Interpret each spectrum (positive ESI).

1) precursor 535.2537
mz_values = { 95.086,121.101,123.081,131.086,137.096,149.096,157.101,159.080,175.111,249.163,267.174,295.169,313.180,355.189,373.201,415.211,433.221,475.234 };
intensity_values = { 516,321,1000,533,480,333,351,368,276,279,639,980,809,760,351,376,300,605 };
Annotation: Composition C28H39O10+; not identified further. Estimated probability 0.99. Collision energy 27.5.
Peak formulas, by exact mass: 475.234 C26H35O8+ (loss of C2H4O2); 433.221 C24H33O7+; 415.211 C24H31O6+; 373.201 C22H29O5+; 313.180 C20H25O3+; 295.169 C20H23O2+; 267.174 C19H23O+; 249.163 C19H21+; 175.111 C12H15O+; 159.080 C11H11O+; 157.101 C12H13+; 149.096 C10H13O+; 137.096 C9H13O+; 131.086 C10H11+; 123.081 C8H11O+; 121.101 C9H13+; 95.086 C7H11+

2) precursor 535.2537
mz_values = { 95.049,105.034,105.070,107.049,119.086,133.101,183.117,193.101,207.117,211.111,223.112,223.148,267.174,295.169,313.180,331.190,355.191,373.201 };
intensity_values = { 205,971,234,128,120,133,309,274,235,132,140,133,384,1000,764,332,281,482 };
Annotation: Likely formula C28H38O10 ([M+H]+, ion C28H39O10+). Estimated probability 0.84. Collision energy 27.5.
Peak formulas, by exact mass: 373.201 C22H29O5+; 355.191 C22H27O4+; 331.190 C20H27O4+; 313.180 C20H25O3+; 295.169 C20H23O2+; 223.148 C17H19+; 223.112 C16H15O+; 211.111 C15H15O+; 207.117 C16H15+; 193.101 C15H13+; 183.117 C14H15+; 133.101 C10H13+; 119.086 C9H11+; 107.049 C7H7O+; 105.070 C8H9+; 105.034 C7H5O+; 95.049 C6H7O+

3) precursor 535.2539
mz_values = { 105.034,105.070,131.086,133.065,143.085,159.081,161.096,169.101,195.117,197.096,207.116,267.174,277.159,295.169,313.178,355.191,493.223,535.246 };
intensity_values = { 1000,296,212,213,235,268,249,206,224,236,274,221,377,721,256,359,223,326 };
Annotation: Composition C28H39O10+; not identified further. Estimated probability 0.96. Collision energy 27.5.
Peak formulas, by exact mass: 355.191 C22H27O4+; 295.169 C20H23O2+; 277.159 C20H21O+; 267.174 C19H23O+; 207.116 C16H15+; 197.096 C14H13O+; 195.117 C15H15+; 169.101 C13H13+; 161.096 C11H13O+; 159.081 C11H11O+; 143.085 C11H11+; 133.065 C9H9O+; 131.086 C10H11+; 105.070 C8H9+; 105.034 C7H5O+

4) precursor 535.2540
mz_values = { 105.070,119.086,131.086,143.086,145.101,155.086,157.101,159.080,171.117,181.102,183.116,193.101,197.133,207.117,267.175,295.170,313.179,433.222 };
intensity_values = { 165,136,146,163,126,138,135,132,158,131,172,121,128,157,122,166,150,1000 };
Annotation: Composition C28H39O10+; not identified further. Estimated probability 0.99. Collision energy 27.5.
Peak formulas, by exact mass: 433.222 C24H33O7+; 295.170 C20H23O2+; 267.175 C19H23O+; 207.117 C16H15+; 197.133 C15H17+; 193.101 C15H13+; 183.116 C14H15+; 181.102 C14H13+; 171.117 C13H15+; 159.080 C11H11O+; 157.101 C12H13+; 155.086 C12H11+; 145.101 C11H13+; 143.086 C11H11+; 131.086 C10H11+; 119.086 C9H11+; 105.070 C8H9+

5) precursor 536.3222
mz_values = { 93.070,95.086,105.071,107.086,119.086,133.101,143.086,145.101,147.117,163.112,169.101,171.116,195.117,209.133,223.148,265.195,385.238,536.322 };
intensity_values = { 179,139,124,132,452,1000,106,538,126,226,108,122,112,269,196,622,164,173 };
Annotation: Likely formula C29H42O8 ([M+NH4]+, ion C29H46NO8+). Class: Prenol lipids. Estimated probability 0.99. Collision energy 27.5.
Peak formulas, by exact mass: 536.322 C29H46NO8+ (precursor); 385.238 C24H33O4+; 265.195 C20H25+; 223.148 C17H19+; 209.133 C16H17+; 195.117 C15H15+; 171.116 C13H15+; 169.101 C13H13+; 163.112 C11H15O+; 147.117 C11H15+; 145.101 C11H13+; 143.086 C11H11+; 133.101 C10H13+; 119.086 C9H11+; 107.086 C8H11+; 105.071 C8H9+; 95.086 C7H11+; 93.070 C7H9+

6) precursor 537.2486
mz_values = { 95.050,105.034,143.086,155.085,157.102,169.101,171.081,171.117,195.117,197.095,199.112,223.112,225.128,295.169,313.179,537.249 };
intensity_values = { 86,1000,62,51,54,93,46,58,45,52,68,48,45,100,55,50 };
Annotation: Composition C31H37O8+; not identified further. Class: Prenol lipids. Estimated probability 0.99. Collision energy 27.5.
Peak formulas, by exact mass: 537.249 C31H37O8+ (precursor); 295.169 C20H23O2+; 225.128 C16H17O+; 223.112 C16H15O+; 199.112 C14H15O+; 197.095 C14H13O+; 195.117 C15H15+; 171.117 C13H15+; 171.081 C12H11O+; 169.101 C13H13+; 157.102 C12H13+; 155.085 C12H11+; 143.086 C11H11+; 105.034 C7H5O+; 95.050 C6H7O+

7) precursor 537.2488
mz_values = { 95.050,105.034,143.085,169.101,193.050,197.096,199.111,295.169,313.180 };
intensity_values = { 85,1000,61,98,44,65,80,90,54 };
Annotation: Composition C31H37O8+; not identified further. Estimated probability 0.99. Collision energy 27.5.
Peak formulas, by exact mass: 313.180 C20H25O3+; 295.169 C20H23O2+; 199.111 C14H15O+; 197.096 C14H13O+; 193.050 C10H9O4+; 169.101 C13H13+; 143.085 C11H11+; 105.034 C7H5O+; 95.050 C6H7O+

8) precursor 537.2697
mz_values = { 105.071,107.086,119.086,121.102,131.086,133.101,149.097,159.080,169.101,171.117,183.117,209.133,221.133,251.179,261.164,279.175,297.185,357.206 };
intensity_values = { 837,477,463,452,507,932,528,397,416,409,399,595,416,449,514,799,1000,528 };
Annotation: Likely formula C28H40O10 ([M+H]+, ion C28H41O10+). Estimated probability 0.99. Collision energy 27.5.
Peak formulas, by exact mass: 357.206 C22H29O4+; 297.185 C20H25O2+; 279.175 C20H23O+; 261.164 C20H21+; 251.179 C19H23+; 221.133 C17H17+; 209.133 C16H17+; 183.117 C14H15+; 171.117 C13H15+; 169.101 C13H13+; 159.080 C11H11O+; 149.097 C10H13O+; 133.101 C10H13+; 131.086 C10H11+; 121.102 C9H13+; 119.086 C9H11+; 107.086 C8H11+; 105.071 C8H9+

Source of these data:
Source given for the study: Taxus wallichiana var. chinensis
Mass spectrometer: Q Exactive
Data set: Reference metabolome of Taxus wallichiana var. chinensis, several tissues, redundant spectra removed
